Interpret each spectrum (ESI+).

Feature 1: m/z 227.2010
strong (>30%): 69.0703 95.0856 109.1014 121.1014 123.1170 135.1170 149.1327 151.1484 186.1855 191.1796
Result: C14H27O2+; most likely C14H26O2 as [M+H]+. No structure assigned. (p = 0.95). It comes off at 464 s.
Annotated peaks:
  69.0703: C5H9+ (loss of C9H18O2)
  95.0856: C7H11+ (loss of C7H16O2)
  109.1014: C8H13+ (loss of C6H14O2)
  121.1014: C9H13+ (loss of C5H14O2)
  123.1170: C9H15+ (loss of C5H12O2)
  149.1327: C11H17+ (loss of C3H10O2)
  151.1484: C11H19+ (loss of C3H8O2)
  191.1796: C14H23+ (loss of 2 H2O)

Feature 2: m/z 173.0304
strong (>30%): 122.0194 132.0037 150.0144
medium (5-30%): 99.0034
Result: No confident match or formula. It comes off at 484 s.

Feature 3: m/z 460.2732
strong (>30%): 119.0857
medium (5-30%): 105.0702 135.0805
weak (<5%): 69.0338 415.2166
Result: The ion is best explained as C23H42NO6S+. It comes off at 485 s.
Annotated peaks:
  69.0338: C4H5O+
  105.0702: C8H9+
  119.0857: C9H11+
  135.0805: C9H11O+
  415.2166: C21H35O6S+ (loss of C2H7N)

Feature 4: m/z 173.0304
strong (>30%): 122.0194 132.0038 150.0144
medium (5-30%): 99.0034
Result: Unassigned. It comes off at 502 s.

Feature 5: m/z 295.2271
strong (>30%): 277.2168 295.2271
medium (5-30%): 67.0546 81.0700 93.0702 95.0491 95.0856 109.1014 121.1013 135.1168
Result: Ion formula C18H31O3+; adduct and structure open. (p = 1.00). It comes off at 507 s.
Annotated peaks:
  67.0546: C5H7+
  81.0700: C6H9+
  93.0702: C7H9+
  95.0491: C6H7O+
  95.0856: C7H11+
  109.1014: C8H13+ (loss of C10H18O3)
  121.1013: C9H13+ (loss of C9H18O3)
  135.1168: C10H15+ (loss of C8H16O3)
  277.2168: C18H29O2+ (loss of H2O)
  295.2271: C18H31O3+ (precursor)

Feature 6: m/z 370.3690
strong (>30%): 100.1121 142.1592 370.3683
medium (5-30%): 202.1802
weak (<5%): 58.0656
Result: C23H48NO2+; most likely C23H47NO2 as [M+H]+. No structure assigned. Likely class: Fatty Acyls. (p = 0.99). It comes off at 523 s.
Candidates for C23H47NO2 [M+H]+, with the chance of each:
  CCCCCCCCCCCCOC(=O)CCN(CCCC)CCCC (in silico) (0.15)
  something else (0.85)
Annotated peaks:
  58.0656: C3H8N+
  100.1121: C6H14N+
  142.1592: C9H20N+
  202.1802: C11H24NO2+ (loss of C12H24)
  370.3683: C23H48NO2+ (precursor)

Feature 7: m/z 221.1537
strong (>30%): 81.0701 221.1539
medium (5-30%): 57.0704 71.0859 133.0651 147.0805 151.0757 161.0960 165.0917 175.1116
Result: Ion formula C14H21O2+; adduct and structure open. Likely class: Organooxygen compounds. (p = 1.00). It comes off at 546 s.
Annotated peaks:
  57.0704: C4H9+ (loss of C10H12O2)
  71.0859: C5H11+ (loss of C9H10O2)
  81.0701: C6H9+ (loss of C8H12O2)
  133.0651: C9H9O+ (loss of C5H12O)
  147.0805: C10H11O+ (loss of C4H10O)
  151.0757: C9H11O2+ (loss of C5H10)
  161.0960: C11H13O+ (loss of C3H8O)
  165.0917: C10H13O2+ (loss of C4H8)
  175.1116: C12H15O+ (loss of C2H6O)
  221.1539: C14H21O2+ (precursor)

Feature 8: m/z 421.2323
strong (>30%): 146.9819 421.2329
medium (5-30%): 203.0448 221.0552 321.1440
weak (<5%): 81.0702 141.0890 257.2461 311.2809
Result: C18H39NaO7P+; most likely C18H39O7P as [M+Na]+. No structure assigned. Likely class: Organic phosphoric acids and derivatives. (p = 1.00). It comes off at 552 s.
Candidates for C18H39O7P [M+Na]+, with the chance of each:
  Tri(butoxyethyl)phosphate, CCCCOCCOP(=O)(OCCOCCCC)OCCOCCCC (0.17)
  something else (0.83)
Annotated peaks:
  81.0702: C6H9+
  141.0890: C6H14NaO2+
  146.9819: C2H5NaO4P+
  203.0448: C6H13NaO4P+
  221.0552: C6H15NaO5P+
  321.1440: C12H27NaO6P+ (loss of C6H12O)
  421.2329: C18H39NaO7P+ (precursor)

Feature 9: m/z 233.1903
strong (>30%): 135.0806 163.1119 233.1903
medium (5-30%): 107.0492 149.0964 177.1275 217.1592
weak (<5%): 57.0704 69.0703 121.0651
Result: Ion formula C16H25O+; adduct and structure open. (p = 1.00). It comes off at 552 s.
Annotated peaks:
  57.0704: C4H9+ (loss of C12H16O)
  69.0703: C5H9+ (loss of C11H16O)
  107.0492: C7H7O+ (loss of C9H18)
  121.0651: C8H9O+ (loss of C8H16)
  135.0806: C9H11O+ (loss of C7H14)
  149.0964: C10H13O+ (loss of C6H12)
  163.1119: C11H15O+ (loss of C5H10)
  177.1275: C12H17O+ (loss of C4H8)
  217.1592: C15H21O+ (loss of CH4)
  233.1903: C16H25O+ (precursor)

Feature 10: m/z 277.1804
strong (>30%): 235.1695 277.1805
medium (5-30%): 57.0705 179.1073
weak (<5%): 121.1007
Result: Ion formula C17H25O3+; adduct and structure open. (p = 1.00). It comes off at 554 s.
Annotated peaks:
  57.0705: C4H9+
  121.1007: C9H13+ (loss of C8H12O3)
  179.1073: C11H15O2+ (loss of C6H10O)
  235.1695: C15H23O2+ (loss of C2H2O)
  277.1805: C17H25O3+ (precursor)

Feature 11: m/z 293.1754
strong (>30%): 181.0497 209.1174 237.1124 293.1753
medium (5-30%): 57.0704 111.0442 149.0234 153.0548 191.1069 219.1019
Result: Ion formula C17H25O4+; adduct and structure open. (p = 0.99). It comes off at 556 s.
Annotated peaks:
  57.0704: C4H9+
  111.0442: C6H7O2+ (loss of C11H18O2)
  149.0234: C8H5O3+ (loss of C9H20O)
  153.0548: C8H9O3+ (loss of C9H16O)
  181.0497: C9H9O4+ (loss of C8H16)
  191.1069: C12H15O2+ (loss of C5H10O2)
  209.1174: C12H17O3+ (loss of C5H8O)
  219.1019: C13H15O3+ (loss of C4H10O)
  237.1124: C13H17O4+ (loss of C4H8)
  293.1753: C17H25O4+ (precursor)

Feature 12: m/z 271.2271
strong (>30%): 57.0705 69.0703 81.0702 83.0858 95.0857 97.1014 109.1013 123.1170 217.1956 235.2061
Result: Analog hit: Neodihydroprotolichesterinic acid | CC1C(=O)OC(CCCCCCCCCC(C)(C)C)C1C(=O)O | [M+H]+ | delta -56.0262 | -C3H4O. That gives C16H30O3 ([M+H]+). The scaffold is a hypothesis. It comes off at 558 s.
Annotated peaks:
  57.0705: C4H9+
  69.0703: C5H9+
  81.0702: C6H9+ (loss of C10H22O3)
  83.0858: C6H11+ (loss of C10H20O3)
  95.0857: C7H11+ (loss of C9H20O3)
  97.1014: C7H13+ (loss of C9H18O3)
  109.1013: C8H13+ (loss of C8H18O3)
  123.1170: C9H15+ (loss of C7H16O3)
  217.1956: C16H25+ (loss of 3 H2O)
  235.2061: C16H27O+ (loss of 2 H2O)

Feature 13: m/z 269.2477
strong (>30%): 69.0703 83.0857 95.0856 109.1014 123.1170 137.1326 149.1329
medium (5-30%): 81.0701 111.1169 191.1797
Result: Level 3: related to FA 18:1, with -CH2 (-14.0157 Da). Likely C17H32O2, observed as [M+H]+. Likely change: one CH2 fewer (demethylated form or lower homolog). The link is tentative. It comes off at 558 s.
Annotated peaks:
  69.0703: C5H9+
  81.0701: C6H9+ (loss of C11H24O2)
  83.0857: C6H11+ (loss of C11H22O2)
  95.0856: C7H11+ (loss of C10H22O2)
  109.1014: C8H13+ (loss of C9H20O2)
  111.1169: C8H15+ (loss of C9H18O2)
  123.1170: C9H15+ (loss of C8H18O2)
  137.1326: C10H17+ (loss of C7H16O2)
  191.1797: C14H23+ (loss of C3H10O2)

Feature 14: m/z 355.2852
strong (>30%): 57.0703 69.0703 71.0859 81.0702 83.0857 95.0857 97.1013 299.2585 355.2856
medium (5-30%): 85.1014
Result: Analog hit: MG 16:1 | [M+H-H2O]+ | delta +44.0262 | +C2H4O. That gives C21H39O4+. The link is tentative. It comes off at 559 s.
Annotated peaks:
  57.0703: C4H9+
  69.0703: C5H9+
  71.0859: C5H11+
  81.0702: C6H9+
  83.0857: C6H11+
  85.1014: C6H13+
  95.0857: C7H11+
  97.1013: C7H13+
  355.2856: C21H39O4+ (precursor)

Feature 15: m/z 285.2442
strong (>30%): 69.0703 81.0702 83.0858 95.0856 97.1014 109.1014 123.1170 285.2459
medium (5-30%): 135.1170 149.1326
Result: Ion formula C17H33O3+; adduct and structure open. (p = 1.00). It comes off at 560 s.
Annotated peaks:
  69.0703: C5H9+
  81.0702: C6H9+
  83.0858: C6H11+
  95.0856: C7H11+ (loss of C10H22O3)
  97.1014: C7H13+ (loss of C10H20O3)
  109.1014: C8H13+ (loss of C9H20O3)
  123.1170: C9H15+ (loss of C8H18O3)
  135.1170: C10H15+ (loss of C7H18O3)
  149.1326: C11H17+ (loss of C6H16O3)
  285.2459: C17H33O3+ (precursor)

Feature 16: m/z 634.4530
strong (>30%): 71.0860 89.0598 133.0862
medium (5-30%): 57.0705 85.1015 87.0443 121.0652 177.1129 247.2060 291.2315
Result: [M+NH4]+, C33H60O10, CCCCCCCCCc1ccc(OCCOCCOCCOCCOCCOCCOCCOCCOCCO)cc1, Nonoxynol-9 [level 2]. (Phenol ethers). It comes off at 566 s.
Annotated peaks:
  57.0705: C4H9+ (*CCCC)
  71.0860: C5H11+ (*CCCCC)
  85.1015: C6H13+ (*CCCCCC)
  87.0443: C4H7O2+
  89.0598: C4H9O2+ (*CCOCCO)
  121.0652: C8H9O+
  133.0862: C6H13O3+ (*CCOCCOCCO)
  177.1129: C8H17O4+ (*CCOCCOCCOCCO)
  247.2060: C17H27O+ (*CCOc1ccc(CCCCCCCCC)cc1)
  291.2315: C19H31O2+ (*CCOCCOc1ccc(CCCCCCCCC)cc1)

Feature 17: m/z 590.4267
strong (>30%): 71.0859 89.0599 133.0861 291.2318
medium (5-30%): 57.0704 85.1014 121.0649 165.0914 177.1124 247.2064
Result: C31H60NO9+; most likely C31H56O9 as [M+NH4]+. No structure assigned. Likely class: Phenol ethers. (p = 0.97). It comes off at 568 s.
Candidates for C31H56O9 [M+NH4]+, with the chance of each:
  CCCCCCCCCc1ccc(OCCOCCOCCOCCOCCOCCOCCOCCO)cc1 (0.42)
  CCCCCCC(C)(C)c1ccc(OCCOCCOCCOCCOCCOCCOCCOCCO)cc1 (0.07)
  CCC(C)CCC(CC)c1ccc(OCCOCCOCCOCCOCCOCCOCCOCCO)cc1 (0.03)
  something else (0.48)
Annotated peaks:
  57.0704: C4H9+
  71.0859: C5H11+
  85.1014: C6H13+
  121.0649: C8H9O+
  165.0914: C10H13O2+
  247.2064: C17H27O+
  291.2318: C19H31O2+

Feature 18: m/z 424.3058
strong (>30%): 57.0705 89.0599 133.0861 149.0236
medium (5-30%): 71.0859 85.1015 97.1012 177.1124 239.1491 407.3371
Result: Formula C22H43NO5 ([M+Na]+), rings plus double bonds: 2. No structure assigned. It comes off at 575 s.
Annotated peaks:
  57.0705: C4H9+
  71.0859: C5H11+
  85.1015: C6H13+
  97.1012: C7H13+

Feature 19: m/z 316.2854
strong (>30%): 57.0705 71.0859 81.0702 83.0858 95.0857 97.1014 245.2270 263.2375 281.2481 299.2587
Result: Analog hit: Neodihydroprotolichesterinic acid | CC1C(=O)OC(CCCCCCCCCC(C)(C)C)C1C(=O)O | [M+NH4]+ | delta -27.9949 | -CO. Likely C18H34O3, observed as [M+NH4]+. The formula is firmer than the structure. It comes off at 585 s.
Annotated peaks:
  57.0705: C4H9+
  71.0859: C5H11+
  81.0702: C6H9+
  83.0858: C6H11+
  95.0857: C7H11+
  97.1014: C7H13+
  245.2270: C18H29+ (loss of H9NO3)
  263.2375: C18H31O+ (loss of 2 H2O + NH3)
  281.2481: C18H33O2+ (loss of H2O + NH3)
  299.2587: C18H35O3+ (loss of NH3)

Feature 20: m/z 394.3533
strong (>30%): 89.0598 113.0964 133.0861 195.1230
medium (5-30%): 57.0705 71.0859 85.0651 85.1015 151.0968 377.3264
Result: C21H48NO5+; most likely C21H44O5 as [M+NH4]+. No structure assigned. Likely class: Organooxygen compounds. (p = 0.94). It comes off at 586 s.
Candidates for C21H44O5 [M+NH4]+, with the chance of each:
  2-[2-[2-(2-tridecoxyethoxy)ethoxy]ethoxy]ethanol, CCCCCCCCCCCCCOCCOCCOCCOCCO (0.13)
  2-[2-[2-(2-tridecan-7-yloxyethoxy)ethoxy]ethoxy]ethanol, CCCCCCC(CCCCCC)OCCOCCOCCOCCO (0.06)
  CCCCCCCCCCCC(C)OCCOCCOCCOCCO (in silico) (0.04)
  something else (0.77)
Annotated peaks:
  57.0705: C4H9+
  71.0859: C5H11+
  85.0651: C5H9O+
  85.1015: C6H13+
  113.0964: C7H13O+
  151.0968: C6H15O4+
  195.1230: C8H19O5+ (loss of C13H29N)
  377.3264: C21H45O5+ (loss of NH3)

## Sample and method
Source: Mus musculus
Instrument: Q Exactive
Preparation in this study: Microflow LC on a Q Exactive.
Study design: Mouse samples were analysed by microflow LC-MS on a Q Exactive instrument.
Sample metadata: method: microflow LC, Q Exactive
Dataset: 07192021 samples QE data
Tags: mouse
